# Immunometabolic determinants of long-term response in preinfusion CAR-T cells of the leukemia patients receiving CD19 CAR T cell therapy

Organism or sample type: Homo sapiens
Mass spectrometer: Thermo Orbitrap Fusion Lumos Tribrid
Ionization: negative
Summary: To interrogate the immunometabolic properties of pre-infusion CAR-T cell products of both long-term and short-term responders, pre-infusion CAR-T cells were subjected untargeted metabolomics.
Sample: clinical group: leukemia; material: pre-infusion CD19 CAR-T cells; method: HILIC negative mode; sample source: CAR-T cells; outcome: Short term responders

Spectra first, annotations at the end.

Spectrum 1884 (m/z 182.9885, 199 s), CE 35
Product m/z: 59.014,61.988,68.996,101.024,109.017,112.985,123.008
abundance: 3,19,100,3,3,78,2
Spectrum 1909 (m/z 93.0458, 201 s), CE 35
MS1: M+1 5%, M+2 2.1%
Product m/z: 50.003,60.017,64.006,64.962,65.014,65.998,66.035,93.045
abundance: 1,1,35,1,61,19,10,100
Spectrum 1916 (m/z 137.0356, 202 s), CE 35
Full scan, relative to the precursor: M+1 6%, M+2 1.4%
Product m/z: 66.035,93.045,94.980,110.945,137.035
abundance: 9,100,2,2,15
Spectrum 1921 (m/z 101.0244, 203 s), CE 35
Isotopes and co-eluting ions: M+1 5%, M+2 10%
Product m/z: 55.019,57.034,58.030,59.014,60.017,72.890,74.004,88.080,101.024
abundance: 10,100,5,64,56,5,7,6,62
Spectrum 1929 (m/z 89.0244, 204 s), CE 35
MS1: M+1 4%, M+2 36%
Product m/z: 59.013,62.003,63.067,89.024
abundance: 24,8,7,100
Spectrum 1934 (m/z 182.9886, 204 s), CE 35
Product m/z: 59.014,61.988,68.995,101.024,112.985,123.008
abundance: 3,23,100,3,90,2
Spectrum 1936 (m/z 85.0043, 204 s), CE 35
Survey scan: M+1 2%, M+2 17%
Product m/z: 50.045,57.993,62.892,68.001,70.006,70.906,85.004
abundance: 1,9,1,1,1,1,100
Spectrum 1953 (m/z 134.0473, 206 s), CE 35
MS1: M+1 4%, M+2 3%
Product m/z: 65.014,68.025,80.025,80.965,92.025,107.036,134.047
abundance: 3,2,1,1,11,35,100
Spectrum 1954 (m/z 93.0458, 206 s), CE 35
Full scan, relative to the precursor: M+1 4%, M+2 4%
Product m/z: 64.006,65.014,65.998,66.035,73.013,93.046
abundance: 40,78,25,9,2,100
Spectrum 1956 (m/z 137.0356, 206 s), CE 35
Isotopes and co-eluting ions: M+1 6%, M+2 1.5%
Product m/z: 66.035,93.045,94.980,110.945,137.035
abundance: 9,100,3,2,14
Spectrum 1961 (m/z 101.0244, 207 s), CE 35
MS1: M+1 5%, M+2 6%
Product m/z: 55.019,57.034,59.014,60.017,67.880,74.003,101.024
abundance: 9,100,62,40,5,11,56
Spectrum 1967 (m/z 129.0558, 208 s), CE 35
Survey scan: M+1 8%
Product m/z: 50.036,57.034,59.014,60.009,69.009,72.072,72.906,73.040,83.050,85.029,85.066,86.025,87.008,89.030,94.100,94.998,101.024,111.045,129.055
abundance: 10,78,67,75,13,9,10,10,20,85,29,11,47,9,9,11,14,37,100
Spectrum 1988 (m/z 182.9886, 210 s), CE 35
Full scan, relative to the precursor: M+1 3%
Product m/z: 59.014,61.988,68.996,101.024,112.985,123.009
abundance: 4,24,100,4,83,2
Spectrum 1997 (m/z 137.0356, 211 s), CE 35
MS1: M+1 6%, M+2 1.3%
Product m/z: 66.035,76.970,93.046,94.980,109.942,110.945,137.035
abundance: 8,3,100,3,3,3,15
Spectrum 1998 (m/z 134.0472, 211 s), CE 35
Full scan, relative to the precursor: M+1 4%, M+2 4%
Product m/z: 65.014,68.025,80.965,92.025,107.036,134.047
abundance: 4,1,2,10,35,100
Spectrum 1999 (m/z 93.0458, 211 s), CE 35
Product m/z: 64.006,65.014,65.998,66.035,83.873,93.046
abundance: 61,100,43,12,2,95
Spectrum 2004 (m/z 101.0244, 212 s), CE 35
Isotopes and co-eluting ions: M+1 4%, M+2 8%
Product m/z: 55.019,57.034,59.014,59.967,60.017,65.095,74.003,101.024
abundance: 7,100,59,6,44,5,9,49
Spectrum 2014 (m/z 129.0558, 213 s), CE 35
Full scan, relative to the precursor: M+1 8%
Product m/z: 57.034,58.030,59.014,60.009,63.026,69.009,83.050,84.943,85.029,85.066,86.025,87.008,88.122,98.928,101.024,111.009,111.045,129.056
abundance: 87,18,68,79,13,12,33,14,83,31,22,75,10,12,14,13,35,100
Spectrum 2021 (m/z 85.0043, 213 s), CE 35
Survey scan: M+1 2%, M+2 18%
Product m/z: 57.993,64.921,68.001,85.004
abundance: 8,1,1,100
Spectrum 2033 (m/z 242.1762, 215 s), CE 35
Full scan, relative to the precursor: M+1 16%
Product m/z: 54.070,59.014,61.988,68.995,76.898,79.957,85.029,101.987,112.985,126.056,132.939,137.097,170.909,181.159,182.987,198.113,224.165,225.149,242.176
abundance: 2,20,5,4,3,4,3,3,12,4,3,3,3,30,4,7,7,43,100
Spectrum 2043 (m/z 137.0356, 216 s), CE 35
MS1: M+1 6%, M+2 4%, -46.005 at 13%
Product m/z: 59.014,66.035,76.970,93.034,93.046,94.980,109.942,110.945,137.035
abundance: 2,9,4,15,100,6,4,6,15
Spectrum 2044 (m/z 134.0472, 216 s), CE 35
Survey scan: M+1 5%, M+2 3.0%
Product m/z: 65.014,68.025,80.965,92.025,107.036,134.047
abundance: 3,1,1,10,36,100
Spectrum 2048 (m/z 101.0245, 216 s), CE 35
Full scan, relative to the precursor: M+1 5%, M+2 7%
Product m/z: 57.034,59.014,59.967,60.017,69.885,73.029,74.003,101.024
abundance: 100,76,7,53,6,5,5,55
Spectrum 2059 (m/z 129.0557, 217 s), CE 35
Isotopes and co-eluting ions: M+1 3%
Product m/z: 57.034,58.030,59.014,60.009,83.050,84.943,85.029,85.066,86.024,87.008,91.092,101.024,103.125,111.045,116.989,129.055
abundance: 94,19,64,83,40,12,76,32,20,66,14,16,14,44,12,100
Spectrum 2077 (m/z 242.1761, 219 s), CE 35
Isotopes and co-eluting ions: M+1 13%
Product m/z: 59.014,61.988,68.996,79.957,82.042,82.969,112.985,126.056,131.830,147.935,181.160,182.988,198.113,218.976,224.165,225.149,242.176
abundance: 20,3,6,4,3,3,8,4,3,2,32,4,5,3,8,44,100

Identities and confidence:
1884 (182.9885): Ion formula C3HF6O2-; adduct and structure open.
Annotated peaks: 68.996 CF3- | 112.985 C2F3O2- loss of CHF3
1909 (93.0458): Likely formula C5H6N2 ([M-H]-, ion C5H5N2-).
Possible structures for C5H6N2 [M-H]- (probability): 2-ethylpropanedinitrile, CCC(C#N)C#N 0.46 | 1,1-diisocyanopropane, [C-]#[N+]C(CC)[N+]#[C-] 0.06 | 4-aminopyridine, N=c1cc[nH]cc1 0.03 | something else 0.45
Annotated peaks: 64.006 C3N2-• | 65.014 C3HN2- loss of C2H4 | 66.035 C4H4N- loss of HCN | 93.045 precursor
1916 (137.0356): Likely formula C6H6N2O2 ([M-H]-, ion C6H5N2O2-).
Possible structures for C6H6N2O2 [M-H]- (probability): Urocanic acid, O=C(O)C=Cc1cnc[nH]1 0.11 | 2-aminonicotinic acid, Nc1ncccc1C(=O)O 0.08 | something else 0.81
Annotated peaks: 66.035 C4H4N- loss of C2HNO2 | 93.045 C5H5N2- loss of CO2 | 137.035 precursor
1921 (101.0244): Ion formula C4H5O3-; adduct and structure open.
Annotated peaks: 55.019 C3H3O- loss of CH2O2 | 57.034 C3H5O- loss of CO2 | 59.014 C2H3O2- loss of C2H2O | 101.024 precursor
1929 (89.0244): Likely formula C3H6O3 ([M-H]-, ion C3H5O3-).
Possible structures for C3H6O3 [M-H]- (probability): 3-hydroxypropionic acid, O=C(O)CCO 0.37 | 3-(hydroxymethyl)oxiran-2-ol, OCC1OC1O 0.11 | Methoxyacetic acid, COCC(=O)O 0.10 | something else 0.42
Annotated peaks: 59.013 C2H3O2- loss of CH2O | 89.024 precursor
1934 (182.9886): Ion formula C3HF6O2-; adduct and structure open.
Annotated peaks: 68.995 CF3- | 112.985 C2F3O2- loss of CHF3
1936 (85.0043): Likely formula C2H2N2O2 ([M-H]-, ion C2HN2O2-).
Possible structures for C2H2N2O2 [M-H]- (probability): 1-cyano-N-hydroxyformamide, N#CC(=O)NO 0.20 | Furoxan, [O-][n+]1ccno1 0.03 | something else 0.77
Annotated peaks: 57.993 CNO2- loss of HCN | 68.001 C2N2O-• | 85.004 precursor
1953 (134.0473): [M-H]- of Adenine (C5H5N5); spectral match. c1(N)ncnc2[nH]cnc12.
Annotated peaks: 65.014 C3HN2- loss of C2H3N3 | 80.025 C3H2N3- loss of C2H2N2 | 92.025 C4H2N3- loss of CH2N2 | 107.036 C4H3N4- loss of HCN | 134.047 precursor
1954 (93.0458): Likely formula C5H6N2 ([M-H]-, ion C5H5N2-).
Possible structures for C5H6N2 [M-H]- (probability): 2-ethylpropanedinitrile, CCC(C#N)C#N 0.46 | 1,1-diisocyanopropane, [C-]#[N+]C(CC)[N+]#[C-] 0.06 | 4-aminopyridine, N=c1cc[nH]cc1 0.03 | something else 0.45
Annotated peaks: 64.006 C3N2-• | 65.014 C3HN2- loss of C2H4 | 66.035 C4H4N- loss of HCN | 93.046 precursor
1956 (137.0356): Likely formula C6H6N2O2 ([M-H]-, ion C6H5N2O2-).
Possible structures for C6H6N2O2 [M-H]- (probability): Urocanic acid, O=C(O)C=Cc1cnc[nH]1 0.11 | 2-aminonicotinic acid, Nc1ncccc1C(=O)O 0.08 | something else 0.81
Annotated peaks: 66.035 C4H4N- loss of C2HNO2 | 93.045 C5H5N2- loss of CO2 | 137.035 precursor
1961 (101.0244): Ion formula C4H5O3-; adduct and structure open.
Annotated peaks: 55.019 C3H3O- loss of CH2O2 | 57.034 C3H5O- loss of CO2 | 59.014 C2H3O2- loss of C2H2O | 101.024 precursor
1967 (129.0558): Ion formula C6H9O3-; adduct and structure open.
Annotated peaks: 57.034 C3H5O- loss of C3H4O2 | 59.014 C2H3O2- loss of C4H6O | 83.050 C5H7O- loss of CH2O2 | 85.029 C4H5O2- loss of C2H4O | 85.066 C5H9O- loss of CO2 | 87.008 C3H3O3- loss of C3H6 | 101.024 C4H5O3- loss of C2H4 | 111.045 C6H7O2- loss of H2O | 129.055 precursor
1988 (182.9886): Ion formula C3HF6O2-; adduct and structure open.
Annotated peaks: 68.996 CF3- | 112.985 C2F3O2- loss of CHF3
1997 (137.0356): Likely formula C6H6N2O2 ([M-H]-, ion C6H5N2O2-).
Possible structures for C6H6N2O2 [M-H]- (probability): Urocanic acid, O=C(O)C=Cc1cnc[nH]1 0.11 | 2-aminonicotinic acid, Nc1ncccc1C(=O)O 0.08 | something else 0.81
Annotated peaks: 66.035 C4H4N- loss of C2HNO2 | 93.046 C5H5N2- loss of CO2 | 137.035 precursor
1998 (134.0472): [M-H]- of Adenine (C5H5N5); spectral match. Nc1ncnc2[nH]cnc12.
Annotated peaks: 65.014 C3HN2- loss of C2H3N3 | 92.025 C4H2N3- loss of CH2N2 | 107.036 C4H3N4- loss of HCN | 134.047 precursor
1999 (93.0458): Likely formula C5H6N2 ([M-H]-, ion C5H5N2-).
Possible structures for C5H6N2 [M-H]- (probability): 2-ethylpropanedinitrile, CCC(C#N)C#N 0.46 | 1,1-diisocyanopropane, [C-]#[N+]C(CC)[N+]#[C-] 0.06 | 4-aminopyridine, N=c1cc[nH]cc1 0.03 | something else 0.45
Annotated peaks: 64.006 C3N2-• | 65.014 C3HN2- loss of C2H4 | 66.035 C4H4N- loss of HCN | 93.046 precursor
2004 (101.0244): Ion formula C4H5O3-; adduct and structure open.
Annotated peaks: 55.019 C3H3O- loss of CH2O2 | 57.034 C3H5O- loss of CO2 | 59.014 C2H3O2- loss of C2H2O | 101.024 precursor
2014 (129.0558): Ion formula C6H9O3-; adduct and structure open.
Annotated peaks: 57.034 C3H5O- loss of C3H4O2 | 59.014 C2H3O2- loss of C4H6O | 83.050 C5H7O- loss of CH2O2 | 85.029 C4H5O2- loss of C2H4O | 85.066 C5H9O- loss of CO2 | 87.008 C3H3O3- loss of C3H6 | 101.024 C4H5O3- loss of C2H4 | 111.045 C6H7O2- loss of H2O | 129.056 precursor
2021 (85.0043): Likely formula C2H2N2O2 ([M-H]-, ion C2HN2O2-).
Possible structures for C2H2N2O2 [M-H]- (probability): 1-cyano-N-hydroxyformamide, N#CC(=O)NO 0.30 | Furoxan, [O-][n+]1ccno1 0.10 | something else 0.60
Annotated peaks: 57.993 CNO2- loss of HCN | 68.001 C2N2O-• | 85.004 precursor
2033 (242.1762): Ion formula C13H24NO3-; adduct and structure open.
Annotated peaks: 59.014 C2H3O2- | 85.029 C4H5O2- | 126.056 C6H8NO2- | 137.097 C9H13O- | 181.159 C12H21O- loss of CH3NO2 | 198.113 C10H16NO3- loss of C3H8 | 224.165 C13H22NO2- loss of H2O | 225.149 C13H21O3- loss of NH3 | 242.176 precursor
2043 (137.0356): Ion formula C6H5N2O2-; adduct and structure open.
Annotated peaks: 66.035 C4H4N- loss of C2HNO2 | 93.046 C5H5N2- loss of CO2 | 137.035 precursor
2044 (134.0472): Adenine, Nc1nc[nH]c2ncnc1-2; C5H5N5, [M-H]-. No standard was run.
Possible structures for C5H5N5 [M-H]- (probability): Adenine, Nc1nc[nH]c2ncnc1-2 0.95 | something else 0.05
Annotated peaks: 65.014 C3HN2- loss of C2H3N3 | 92.025 C4H2N3- loss of CH2N2 | 107.036 C4H3N4- loss of HCN | 134.047 precursor
2048 (101.0245): Ion formula C4H5O3-; adduct and structure open.
Annotated peaks: 57.034 C3H5O- loss of CO2 | 59.014 C2H3O2- loss of C2H2O | 73.029 C3H5O2- loss of CO | 101.024 precursor
2059 (129.0557): Ion formula C6H9O3-; adduct and structure open.
Annotated peaks: 57.034 C3H5O- loss of C3H4O2 | 59.014 C2H3O2- loss of C4H6O | 83.050 C5H7O- loss of CH2O2 | 85.029 C4H5O2- loss of C2H4O | 85.066 C5H9O- loss of CO2 | 87.008 C3H3O3- loss of C3H6 | 101.024 C4H5O3- loss of C2H4 | 111.045 C6H7O2- loss of H2O | 129.055 precursor
2077 (242.1761): Likely formula C13H25NO3 ([M-H]-, ion C13H24NO3-).
Possible structures for C13H25NO3 [M-H]- (probability): 13-amino-13-oxotridecanoic acid, NC(=O)CCCCCCCCCCCC(=O)O (in silico) 0.07 | 2-amino-4-oxotridecanoic acid, CCCCCCCCCC(=O)CC(N)C(=O)O 0.04 | something else 0.89
Annotated peaks: 59.014 C2H3O2- | 126.056 C6H8NO2- | 181.160 C12H21O- loss of CH3NO2 | 198.113 C10H16NO3- loss of C3H8 | 224.165 C13H22NO2- loss of H2O | 225.149 C13H21O3- loss of NH3 | 242.176 precursor
